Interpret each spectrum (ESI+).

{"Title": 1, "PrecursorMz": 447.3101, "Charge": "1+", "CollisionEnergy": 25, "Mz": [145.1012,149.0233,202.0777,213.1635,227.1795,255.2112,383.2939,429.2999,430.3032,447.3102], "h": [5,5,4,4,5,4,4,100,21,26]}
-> The ion is C27H43O5+. Estimated probability 0.97. Observed at 1036 s.
Fragment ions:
m/z 145.1012 C11H13+
m/z 149.0233 C8H5O3+
m/z 227.1795 C17H23+
m/z 429.2999 C27H41O4+ (loss of H2O)
m/z 447.3102 precursor

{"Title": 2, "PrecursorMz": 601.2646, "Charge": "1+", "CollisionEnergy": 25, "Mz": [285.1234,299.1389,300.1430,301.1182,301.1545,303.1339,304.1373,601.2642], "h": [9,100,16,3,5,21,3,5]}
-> The ion is C33H37N4O7+. Likely class: Tetrapyrroles and derivatives. Estimated probability 0.95. Observed at 1030 s.
Fragment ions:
m/z 285.1234 C16H17N2O3+
m/z 299.1389 C17H19N2O3+
m/z 301.1545 C17H21N2O3+
m/z 303.1339 C16H19N2O4+
m/z 601.2642 precursor

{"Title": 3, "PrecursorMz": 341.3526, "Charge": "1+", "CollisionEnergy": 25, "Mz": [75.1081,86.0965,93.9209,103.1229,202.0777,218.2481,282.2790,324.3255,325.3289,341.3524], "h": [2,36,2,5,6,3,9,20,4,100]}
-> Ion C21H45N2O+, likely [M+H]+ of C21H44N2O; structure open. Likely class: Fatty Acyls. Estimated probability 0.96. Observed at 1033 s.
Candidates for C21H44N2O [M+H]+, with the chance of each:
N-(5-aminopentyl)hexadecanamide, CCCCCCCCCCCCCCCC(=O)NCCCCCN (in silico) (0.12)
not listed (0.88)
Fragment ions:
m/z 86.0965 C5H12N+
m/z 103.1229 C5H15N2+
m/z 282.2790 C18H36NO+ (loss of C3H9N)
m/z 324.3255 C21H42NO+ (loss of NH3)
m/z 341.3524 precursor

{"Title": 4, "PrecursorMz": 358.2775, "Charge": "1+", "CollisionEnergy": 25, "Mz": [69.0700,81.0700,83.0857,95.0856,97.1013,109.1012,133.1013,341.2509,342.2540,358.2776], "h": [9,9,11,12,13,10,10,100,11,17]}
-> Formula only (level 4): C20H39NO2S, [M+H]+. Observed at 1032 s.
Fragment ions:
m/z 69.0700 C5H9+
m/z 81.0700 C6H9+
m/z 83.0857 C6H11+
m/z 95.0856 C7H11+
m/z 97.1013 C7H13+
m/z 109.1012 C8H13+
m/z 133.1013 C10H13+
m/z 341.2509 C20H37O2S+ (loss of NH3)
m/z 358.2776 precursor

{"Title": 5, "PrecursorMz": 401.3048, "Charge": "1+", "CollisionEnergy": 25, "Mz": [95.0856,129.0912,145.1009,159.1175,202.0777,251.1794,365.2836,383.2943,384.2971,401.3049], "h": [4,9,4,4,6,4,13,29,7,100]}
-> The ion is C26H41O3+. Likely class: Steroids and steroid derivatives. Estimated probability 0.95. Observed at 1036 s.
Fragment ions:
m/z 95.0856 C7H11+
m/z 129.0912 C7H13O2+
m/z 145.1009 C11H13+
m/z 159.1175 C12H15+
m/z 365.2836 C26H37O+ (loss of 2 H2O)
m/z 383.2943 C26H39O2+ (loss of H2O)
m/z 401.3049 precursor

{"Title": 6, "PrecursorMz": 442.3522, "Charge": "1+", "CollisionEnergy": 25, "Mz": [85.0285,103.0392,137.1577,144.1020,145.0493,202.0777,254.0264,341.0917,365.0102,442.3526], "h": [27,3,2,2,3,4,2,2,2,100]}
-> Level 3: CAR 18:1;O | C25H47NO5 | [M+H]+. Observed at 1037 s.
Fragment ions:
m/z 85.0285 C4H5O2+
m/z 103.0392 C4H7O3+
m/z 144.1020 C7H14NO2+
m/z 145.0493 C6H9O4+
m/z 442.3526 precursor

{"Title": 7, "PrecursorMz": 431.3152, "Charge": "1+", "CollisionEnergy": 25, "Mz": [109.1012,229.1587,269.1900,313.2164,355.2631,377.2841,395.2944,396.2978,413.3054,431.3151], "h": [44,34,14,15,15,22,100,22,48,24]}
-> The ion is C27H43O4+. Likely class: Steroids and steroid derivatives. Estimated probability 0.99. Observed at 1030 s.
Fragment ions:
m/z 109.1012 C8H13+
m/z 229.1587 C16H21O+
m/z 269.1900 C19H25O+ (loss of C8H18O3)
m/z 313.2164 C21H29O2+ (loss of C6H14O2)
m/z 355.2631 C24H35O2+ (loss of C3H8O2)
m/z 377.2841 C27H37O+ (loss of 3 H2O)
m/z 395.2944 C27H39O2+ (loss of 2 H2O)
m/z 413.3054 C27H41O3+ (loss of H2O)
m/z 431.3151 precursor

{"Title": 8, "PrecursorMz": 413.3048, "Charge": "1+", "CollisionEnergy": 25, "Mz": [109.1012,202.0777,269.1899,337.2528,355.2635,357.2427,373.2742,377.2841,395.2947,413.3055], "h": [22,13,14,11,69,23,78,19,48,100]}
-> The ion is C27H41O3+. Likely class: Steroids and steroid derivatives. Estimated probability 0.92. Observed at 1030 s.
Fragment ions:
m/z 109.1012 C8H13+
m/z 269.1899 C19H25O+ (loss of C8H16O2)
m/z 337.2528 C24H33O+ (loss of C3H8O2)
m/z 355.2635 C24H35O2+ (loss of C3H6O)
m/z 357.2427 C23H33O3+ (loss of C4H8)
m/z 373.2742 C24H37O3+ (loss of C3H4)
m/z 377.2841 C27H37O+ (loss of 2 H2O)
m/z 395.2947 C27H39O2+ (loss of H2O)
m/z 413.3055 precursor

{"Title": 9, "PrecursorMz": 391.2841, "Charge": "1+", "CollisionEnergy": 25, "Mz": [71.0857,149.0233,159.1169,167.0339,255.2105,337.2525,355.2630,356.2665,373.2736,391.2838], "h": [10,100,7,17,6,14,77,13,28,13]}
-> The ion is C24H39O4+. Likely class: Steroids and steroid derivatives. Estimated probability 1.00. Observed at 1034 s.
Fragment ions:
m/z 71.0857 C5H11+
m/z 149.0233 C8H5O3+
m/z 159.1169 C12H15+
m/z 167.0339 C8H7O4+
m/z 255.2105 C19H27+ (loss of C5H12O4)
m/z 337.2525 C24H33O+ (loss of 3 H2O)
m/z 355.2630 C24H35O2+ (loss of 2 H2O)
m/z 373.2736 C24H37O3+ (loss of H2O)
m/z 391.2838 precursor

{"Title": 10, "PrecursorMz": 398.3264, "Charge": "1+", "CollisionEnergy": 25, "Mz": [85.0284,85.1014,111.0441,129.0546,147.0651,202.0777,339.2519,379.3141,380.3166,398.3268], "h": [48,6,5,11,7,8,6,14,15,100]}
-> acylcarnitine; CAR 16:1; C23H43NO4; [M+H]+. Observed at 1033 s.
Fragment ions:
m/z 85.0284 C4H5O2+
m/z 85.1014 C6H13+
m/z 111.0441 C6H7O2+
m/z 129.0546 C6H9O3+
m/z 147.0651 C6H11O4+
m/z 339.2519 C20H35O4+ (loss of C3H9N)
m/z 380.3166 C23H42NO3+ (loss of H2O)
m/z 398.3268 precursor

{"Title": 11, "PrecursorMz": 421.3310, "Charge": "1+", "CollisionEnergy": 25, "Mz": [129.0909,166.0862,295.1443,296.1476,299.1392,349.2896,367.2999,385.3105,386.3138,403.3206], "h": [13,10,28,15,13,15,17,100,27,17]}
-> The ion is C26H45O4+. Likely class: Steroids and steroid derivatives. Estimated probability 1.00. Observed at 1036 s.
Fragment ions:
m/z 129.0909 C7H13O2+
m/z 349.2896 C26H37+ (loss of H8O4)
m/z 367.2999 C26H39O+ (loss of 3 H2O)
m/z 385.3105 C26H41O2+ (loss of 2 H2O)
m/z 403.3206 C26H43O3+ (loss of H2O)

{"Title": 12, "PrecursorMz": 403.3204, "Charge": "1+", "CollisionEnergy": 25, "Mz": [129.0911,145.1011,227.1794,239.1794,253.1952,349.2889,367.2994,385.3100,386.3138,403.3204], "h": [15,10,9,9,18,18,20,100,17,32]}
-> The ion is C26H43O3+. Likely class: Steroids and steroid derivatives. Estimated probability 1.00. Observed at 1039 s.
Fragment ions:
m/z 129.0911 C7H13O2+
m/z 145.1011 C11H13+
m/z 227.1794 C17H23+ (loss of C9H20O3)
m/z 349.2889 C26H37+ (loss of 3 H2O)
m/z 367.2994 C26H39O+ (loss of 2 H2O)
m/z 385.3100 C26H41O2+ (loss of H2O)
m/z 403.3204 precursor

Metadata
Species: Homo sapiens
Mass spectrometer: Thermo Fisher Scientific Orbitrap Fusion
Material: infant stool
Extract: methanol
Clinical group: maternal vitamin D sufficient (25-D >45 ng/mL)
Run details: vitamin d status: High; chromatography: Reversed phase; Phenomenex Luna C18 (100 mm x 1 mm, 3-micron, 100 angstrom Pore)
Dataset: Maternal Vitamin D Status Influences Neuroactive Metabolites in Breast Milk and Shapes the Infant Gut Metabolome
